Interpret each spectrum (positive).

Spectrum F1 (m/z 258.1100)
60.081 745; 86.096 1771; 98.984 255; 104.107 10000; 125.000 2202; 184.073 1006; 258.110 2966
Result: Unknown. RT = 28 s

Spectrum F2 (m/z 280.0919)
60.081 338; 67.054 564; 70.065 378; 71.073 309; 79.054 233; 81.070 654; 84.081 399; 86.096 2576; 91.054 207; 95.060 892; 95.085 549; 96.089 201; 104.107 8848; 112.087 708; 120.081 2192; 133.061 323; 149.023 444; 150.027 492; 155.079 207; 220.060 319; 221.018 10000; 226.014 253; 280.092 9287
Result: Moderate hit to Glycero-3-phosphocholine, C[N+](C)(C)CCOP(=O)([O-])OCC(O)CO; C8H20NO6P as [M+Na]+. The formula is firmer than the structure. RT = 28 s.
Assigned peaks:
m/z 280.092 C8H20NNaO6P+ (precursor)
m/z 221.018 C5H11NaO6P+
m/z 104.107 C5H14NO+
m/z 86.096 C5H12N+
m/z 60.081 C3H10N+

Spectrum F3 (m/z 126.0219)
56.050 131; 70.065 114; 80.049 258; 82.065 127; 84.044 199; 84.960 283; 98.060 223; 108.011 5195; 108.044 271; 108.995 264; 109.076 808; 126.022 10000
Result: Taurine, NCCS(=O)(=O)O; C2H7NO3S, [M+H]+. No standard was run. Estimated probability 0.97. RT = 30 s.
Assigned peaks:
m/z 126.022 C2H8NO3S+ (precursor)
m/z 108.995 C2H5O3S+
m/z 108.011 C2H6NO2S+
Chance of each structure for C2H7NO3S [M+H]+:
0.97 Taurine, NCCS(=O)(=O)O
0.03 other

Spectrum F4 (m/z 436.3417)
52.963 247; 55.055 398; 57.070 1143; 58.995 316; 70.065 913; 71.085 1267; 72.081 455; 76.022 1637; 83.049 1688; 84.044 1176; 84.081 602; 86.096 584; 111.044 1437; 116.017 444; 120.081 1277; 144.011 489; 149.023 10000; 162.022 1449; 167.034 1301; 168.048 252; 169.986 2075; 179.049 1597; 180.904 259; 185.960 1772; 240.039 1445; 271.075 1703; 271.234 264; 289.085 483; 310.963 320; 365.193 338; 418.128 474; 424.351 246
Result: Composition C26H46NO4+; not identified further. Likely class: Benzene and substituted derivatives. Estimated probability 0.97. RT = 33 s.
Assigned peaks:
m/z 167.034 C8H7O4+
m/z 149.023 C8H5O3+
m/z 111.044 C6H7O2+
m/z 83.049 C5H7O+
m/z 71.085 C5H11+
m/z 57.070 C4H9+

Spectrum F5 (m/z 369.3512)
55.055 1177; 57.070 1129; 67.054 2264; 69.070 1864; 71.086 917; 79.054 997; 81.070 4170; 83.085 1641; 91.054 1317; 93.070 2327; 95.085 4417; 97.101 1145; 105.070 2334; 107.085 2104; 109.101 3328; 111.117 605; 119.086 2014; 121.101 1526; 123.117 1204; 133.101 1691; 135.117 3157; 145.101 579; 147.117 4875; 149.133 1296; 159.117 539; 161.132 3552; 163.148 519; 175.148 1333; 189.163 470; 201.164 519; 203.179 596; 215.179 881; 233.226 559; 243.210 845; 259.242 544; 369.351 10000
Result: Composition C27H45+; not identified further. Estimated probability 1.00. RT = 34 s.
Assigned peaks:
m/z 369.351 C27H45+ (precursor)
m/z 259.242 C19H31+
m/z 243.210 C18H27+
m/z 233.226 C17H29+
m/z 215.179 C16H23+
m/z 203.179 C15H23+
m/z 201.164 C15H21+
m/z 189.163 C14H21+
m/z 175.148 C13H19+
m/z 163.148 C12H19+
m/z 161.132 C12H17+
m/z 159.117 C12H15+
m/z 149.133 C11H17+
m/z 147.117 C11H15+
m/z 145.101 C11H13+
m/z 135.117 C10H15+
m/z 133.101 C10H13+
m/z 123.117 C9H15+
m/z 119.086 C9H11+
m/z 111.117 C8H15+
m/z 109.101 C8H13+
m/z 107.085 C8H11+
m/z 105.070 C8H9+
m/z 97.101 C7H13+
m/z 95.085 C7H11+
m/z 93.070 C7H9+
m/z 91.054 C7H7+
m/z 83.085 C6H11+
m/z 81.070 C6H9+
m/z 79.054 C6H7+
m/z 71.086 C5H11+
m/z 69.070 C5H9+
m/z 67.054 C5H7+
m/z 57.070 C4H9+
m/z 55.055 C4H7+

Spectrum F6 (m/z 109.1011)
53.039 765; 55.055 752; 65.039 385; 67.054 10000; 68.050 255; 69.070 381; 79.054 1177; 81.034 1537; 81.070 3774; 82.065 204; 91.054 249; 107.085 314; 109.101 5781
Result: Composition C8H13+; not identified further. Estimated probability 1.00. RT = 35 s.
Assigned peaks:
m/z 109.101 C8H13+ (precursor)
m/z 81.070 C6H9+
m/z 79.054 C6H7+
m/z 67.054 C5H7+
m/z 55.055 C4H7+
m/z 53.039 C4H5+

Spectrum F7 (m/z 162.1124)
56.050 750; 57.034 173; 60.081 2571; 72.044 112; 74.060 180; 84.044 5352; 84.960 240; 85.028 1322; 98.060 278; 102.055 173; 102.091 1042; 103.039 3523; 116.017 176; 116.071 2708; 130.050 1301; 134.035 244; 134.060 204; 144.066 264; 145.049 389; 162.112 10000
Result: Composition C7H16NO3+; not identified further. Likely class: Organonitrogen compounds. Estimated probability 1.00. RT = 37 s.
Assigned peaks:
m/z 162.112 C7H16NO3+ (precursor)
m/z 116.071 C5H10NO2+
m/z 103.039 C4H7O3+
m/z 102.091 C5H12NO+
m/z 98.060 C5H8NO+
m/z 85.028 C4H5O2+
m/z 84.044 C4H6NO+
m/z 60.081 C3H10N+
m/z 56.050 C3H6N+

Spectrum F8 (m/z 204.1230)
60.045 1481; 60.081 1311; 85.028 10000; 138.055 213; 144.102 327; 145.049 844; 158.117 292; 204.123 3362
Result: Composition C9H18NO4+; not identified further. Likely class: Carboxylic acids and derivatives. Estimated probability 1.00. RT = 38 s.
Assigned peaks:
m/z 204.123 C9H18NO4+ (precursor)
m/z 145.049 C6H9O4+
m/z 85.028 C4H5O2+
m/z 60.081 C3H10N+
m/z 60.045 C2H6NO+

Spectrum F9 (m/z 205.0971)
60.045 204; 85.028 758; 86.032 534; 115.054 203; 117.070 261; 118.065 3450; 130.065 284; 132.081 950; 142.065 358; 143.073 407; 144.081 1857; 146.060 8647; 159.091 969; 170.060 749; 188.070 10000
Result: [M+H]+, C11H12N2O2, NC(Cc1c[nH]c2ccccc12)C(=O)O, Tryptophan [level 2] Regioisomers cannot be ruled out by MS2. RT = 38 s.
Assigned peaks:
m/z 188.070 C11H10NO2+
m/z 170.060 C11H8NO+
m/z 159.091 C10H11N2+ tryptophan immonium
m/z 146.060 C9H8NO+
m/z 144.081 C10H10N+
m/z 142.065 C10H8N+
m/z 132.081 C9H10N+ (piece *Cc1c[nH]c2ccccc12)
m/z 130.065 C9H8N+ indolylmethyl (quinolinium)
m/z 118.065 C8H8N+ (piece *c1c[nH]c2ccccc12)
m/z 117.070 C9H9+
m/z 115.054 C9H7+

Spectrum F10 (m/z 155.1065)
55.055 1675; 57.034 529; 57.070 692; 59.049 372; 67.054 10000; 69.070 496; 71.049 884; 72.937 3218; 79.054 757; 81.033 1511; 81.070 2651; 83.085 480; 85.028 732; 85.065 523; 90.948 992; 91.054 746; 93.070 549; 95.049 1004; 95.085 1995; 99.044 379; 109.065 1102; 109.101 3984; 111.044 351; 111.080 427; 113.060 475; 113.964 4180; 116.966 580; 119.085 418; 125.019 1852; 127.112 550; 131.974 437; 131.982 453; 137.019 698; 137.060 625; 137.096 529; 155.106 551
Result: Likely formula C9H14O2 ([M+H]+, ion C9H15O2+). Estimated probability 0.91. RT = 39 s.
Assigned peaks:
m/z 155.106 C9H15O2+ (precursor)
m/z 137.096 C9H13O+
m/z 127.112 C8H15O+
m/z 119.085 C9H11+
m/z 113.060 C6H9O2+
m/z 111.080 C7H11O+
m/z 109.101 C8H13+
m/z 109.065 C7H9O+
m/z 95.085 C7H11+
m/z 95.049 C6H7O+
m/z 93.070 C7H9+
m/z 91.054 C7H7+
m/z 85.065 C5H9O+
m/z 85.028 C4H5O2+
m/z 83.085 C6H11+
m/z 81.070 C6H9+
m/z 81.033 C5H5O+
m/z 79.054 C6H7+
m/z 71.049 C4H7O+
m/z 69.070 C5H9+
m/z 67.054 C5H7+
m/z 57.070 C4H9+
m/z 57.034 C3H5O+
m/z 55.055 C4H7+
Chance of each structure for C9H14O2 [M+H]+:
0.12 2-nonen-4-olide, CCCCCC1C=CC(=O)O1
0.88 other

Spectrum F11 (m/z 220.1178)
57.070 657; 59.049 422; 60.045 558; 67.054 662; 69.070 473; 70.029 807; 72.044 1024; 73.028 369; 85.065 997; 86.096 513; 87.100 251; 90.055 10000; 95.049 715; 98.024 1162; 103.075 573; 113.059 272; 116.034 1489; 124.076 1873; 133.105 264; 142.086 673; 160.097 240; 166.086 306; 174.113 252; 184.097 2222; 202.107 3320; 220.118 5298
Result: [M+H]+, C9H17NO5, CC(C)(CO)C(O)C(=O)NCCC(=O)O, pantothenic acid [level 2]. RT = 42 s.
Assigned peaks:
m/z 220.118 C9H18NO5+ (precursor)
m/z 202.107 C9H16NO4+
m/z 184.097 C9H14NO3+
m/z 174.113 C8H16NO3+
m/z 166.086 C9H12NO2+
m/z 160.097 C7H14NO3+ (piece *CNC(=O)C(O)C(C)(C)CO)
m/z 142.086 C7H12NO2+
m/z 124.076 C7H10NO+
m/z 116.034 C4H6NO3+ (piece *C(=O)NCCC(=O)O)
m/z 113.059 C6H9O2+
m/z 103.075 C5H11O2+ (piece *C(O)C(C)(C)CO)
m/z 98.024 C4H4NO2+
m/z 95.049 C6H7O+
m/z 90.055 C3H8NO2+
m/z 86.096 C5H12N+
m/z 85.065 C5H9O+
m/z 73.028 C3H5O2+
m/z 72.044 C3H6NO+
m/z 70.029 C3H4NO+
m/z 69.070 C5H9+
m/z 67.054 C5H7+
m/z 59.049 C3H7O+
m/z 57.070 C4H9+

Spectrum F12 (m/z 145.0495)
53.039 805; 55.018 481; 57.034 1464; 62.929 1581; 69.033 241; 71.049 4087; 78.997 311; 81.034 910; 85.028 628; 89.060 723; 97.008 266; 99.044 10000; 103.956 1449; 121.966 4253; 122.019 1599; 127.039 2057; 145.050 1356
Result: Composition C6H9O4+; not identified further. Possibly formed in the source. Estimated probability 0.99. RT = 46 s.
Assigned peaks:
m/z 145.050 C6H9O4+ (precursor)
m/z 127.039 C6H7O3+
m/z 99.044 C5H7O2+
m/z 89.060 C4H9O2+
m/z 85.028 C4H5O2+
m/z 81.034 C5H5O+
m/z 71.049 C4H7O+
m/z 57.034 C3H5O+
m/z 55.018 C3H3O+
m/z 53.039 C4H5+

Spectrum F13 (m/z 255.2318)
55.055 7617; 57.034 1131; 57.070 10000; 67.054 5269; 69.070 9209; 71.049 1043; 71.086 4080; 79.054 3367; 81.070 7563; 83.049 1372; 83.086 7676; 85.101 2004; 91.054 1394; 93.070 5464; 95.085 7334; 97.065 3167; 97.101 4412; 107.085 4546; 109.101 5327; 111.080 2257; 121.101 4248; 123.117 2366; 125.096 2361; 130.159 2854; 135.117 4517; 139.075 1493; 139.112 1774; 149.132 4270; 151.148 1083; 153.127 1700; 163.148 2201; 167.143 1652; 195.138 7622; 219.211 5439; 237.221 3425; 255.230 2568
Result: Composition C16H31O2+; not identified further. Likely class: Fatty Acyls. Estimated probability 1.00. RT = 48 s.
Assigned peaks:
m/z 255.230 C16H31O2+ (precursor)
m/z 237.221 C16H29O+
m/z 219.211 C16H27+
m/z 167.143 C11H19O+
m/z 153.127 C10H17O+
m/z 151.148 C11H19+
m/z 139.112 C9H15O+
m/z 135.117 C10H15+
m/z 125.096 C8H13O+
m/z 123.117 C9H15+
m/z 111.080 C7H11O+
m/z 109.101 C8H13+
m/z 107.085 C8H11+
m/z 97.101 C7H13+
m/z 97.065 C6H9O+
m/z 95.085 C7H11+
m/z 93.070 C7H9+
m/z 91.054 C7H7+
m/z 85.101 C6H13+
m/z 83.086 C6H11+
m/z 83.049 C5H7O+
m/z 81.070 C6H9+
m/z 79.054 C6H7+
m/z 71.086 C5H11+
m/z 71.049 C4H7O+
m/z 69.070 C5H9+
m/z 67.054 C5H7+
m/z 57.070 C4H9+
m/z 57.034 C3H5O+
m/z 55.055 C4H7+

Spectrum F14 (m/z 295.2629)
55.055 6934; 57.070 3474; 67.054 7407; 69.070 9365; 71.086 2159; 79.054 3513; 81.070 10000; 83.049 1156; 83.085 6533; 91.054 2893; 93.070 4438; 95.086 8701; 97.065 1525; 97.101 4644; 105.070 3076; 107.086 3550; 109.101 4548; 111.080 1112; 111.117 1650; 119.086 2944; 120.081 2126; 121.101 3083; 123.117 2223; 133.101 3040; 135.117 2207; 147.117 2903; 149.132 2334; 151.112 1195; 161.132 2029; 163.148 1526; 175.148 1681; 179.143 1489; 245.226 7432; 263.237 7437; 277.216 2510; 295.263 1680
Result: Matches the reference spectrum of FA 18:1;O methyl ester: C19H36O3, ion [M+H-H2O]+. Only the carbons, unsaturation and extra oxygens of the chain are known. RT = 48 s.
Assigned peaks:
m/z 295.263 C19H35O2+ (precursor)
m/z 263.237 C18H31O+
m/z 245.226 C18H29+
m/z 179.143 C12H19O+
m/z 163.148 C12H19+
m/z 161.132 C12H17+
m/z 151.112 C10H15O+
m/z 149.132 C11H17+
m/z 147.117 C11H15+
m/z 135.117 C10H15+
m/z 133.101 C10H13+
m/z 123.117 C9H15+
m/z 119.086 C9H11+
m/z 111.117 C8H15+
m/z 111.080 C7H11O+
m/z 109.101 C8H13+
m/z 107.086 C8H11+
m/z 105.070 C8H9+
m/z 97.101 C7H13+
m/z 97.065 C6H9O+
m/z 95.086 C7H11+
m/z 93.070 C7H9+
m/z 91.054 C7H7+
m/z 83.085 C6H11+
m/z 81.070 C6H9+
m/z 79.054 C6H7+
m/z 71.086 C5H11+
m/z 69.070 C5H9+
m/z 67.054 C5H7+
m/z 57.070 C4H9+
m/z 55.055 C4H7+

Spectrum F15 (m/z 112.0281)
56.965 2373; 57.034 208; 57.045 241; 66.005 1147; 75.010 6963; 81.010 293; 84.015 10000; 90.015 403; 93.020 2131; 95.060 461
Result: Unassigned. RT = 51 s

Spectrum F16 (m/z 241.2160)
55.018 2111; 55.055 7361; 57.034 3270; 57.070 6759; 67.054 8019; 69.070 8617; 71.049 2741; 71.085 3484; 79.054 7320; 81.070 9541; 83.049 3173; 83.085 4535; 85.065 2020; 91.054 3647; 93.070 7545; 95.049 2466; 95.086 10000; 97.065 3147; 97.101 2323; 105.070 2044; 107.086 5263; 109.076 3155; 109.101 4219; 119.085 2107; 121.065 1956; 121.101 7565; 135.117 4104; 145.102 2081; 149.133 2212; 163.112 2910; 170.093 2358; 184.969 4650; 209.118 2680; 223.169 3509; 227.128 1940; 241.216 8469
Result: Composition C15H29O2+; not identified further. Estimated probability 1.00. RT = 55 s.
Assigned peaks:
m/z 241.216 C15H29O2+ (precursor)
m/z 119.085 C9H11+
m/z 109.101 C8H13+
m/z 107.086 C8H11+
m/z 105.070 C8H9+
m/z 97.101 C7H13+
m/z 97.065 C6H9O+
m/z 95.086 C7H11+
m/z 95.049 C6H7O+
m/z 93.070 C7H9+
m/z 91.054 C7H7+
m/z 85.065 C5H9O+
m/z 83.085 C6H11+
m/z 83.049 C5H7O+
m/z 81.070 C6H9+
m/z 79.054 C6H7+
m/z 71.085 C5H11+
m/z 71.049 C4H7O+
m/z 69.070 C5H9+
m/z 67.054 C5H7+
m/z 57.070 C4H9+
m/z 57.034 C3H5O+
m/z 55.055 C4H7+
m/z 55.018 C3H3O+

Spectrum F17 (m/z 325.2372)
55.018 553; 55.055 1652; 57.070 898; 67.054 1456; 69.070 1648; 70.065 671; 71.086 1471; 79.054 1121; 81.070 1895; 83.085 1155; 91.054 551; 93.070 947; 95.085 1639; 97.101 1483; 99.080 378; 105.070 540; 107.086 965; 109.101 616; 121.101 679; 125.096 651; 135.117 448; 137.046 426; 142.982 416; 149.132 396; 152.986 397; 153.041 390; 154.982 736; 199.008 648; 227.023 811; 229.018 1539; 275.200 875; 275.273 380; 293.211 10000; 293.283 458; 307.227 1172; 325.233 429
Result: Composition C19H33O4+; not identified further. Estimated probability 1.00. RT = 58 s.
Assigned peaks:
m/z 307.227 C19H31O3+
m/z 293.211 C18H29O3+
m/z 275.200 C18H27O2+
m/z 135.117 C10H15+
m/z 125.096 C8H13O+
m/z 109.101 C8H13+
m/z 107.086 C8H11+
m/z 105.070 C8H9+
m/z 97.101 C7H13+
m/z 95.085 C7H11+
m/z 93.070 C7H9+
m/z 91.054 C7H7+
m/z 83.085 C6H11+
m/z 81.070 C6H9+
m/z 79.054 C6H7+
m/z 71.086 C5H11+
m/z 69.070 C5H9+
m/z 67.054 C5H7+
m/z 57.070 C4H9+
m/z 55.055 C4H7+
m/z 55.018 C3H3O+

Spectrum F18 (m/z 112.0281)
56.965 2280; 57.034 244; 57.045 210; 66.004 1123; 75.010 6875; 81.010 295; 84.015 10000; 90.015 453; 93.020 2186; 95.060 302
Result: No confident match or formula. RT = 62 s

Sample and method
Source: Mus musculus
Mass spectrometer: Q Exactive
Preparation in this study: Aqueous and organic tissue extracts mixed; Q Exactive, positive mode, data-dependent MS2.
Material: oesophagus tissue
Extract: aqueous and organic extracts mixed
Method: Q Exactive, positive mode, ddMS2
Project: Mice GIMap Oesophagus Positive
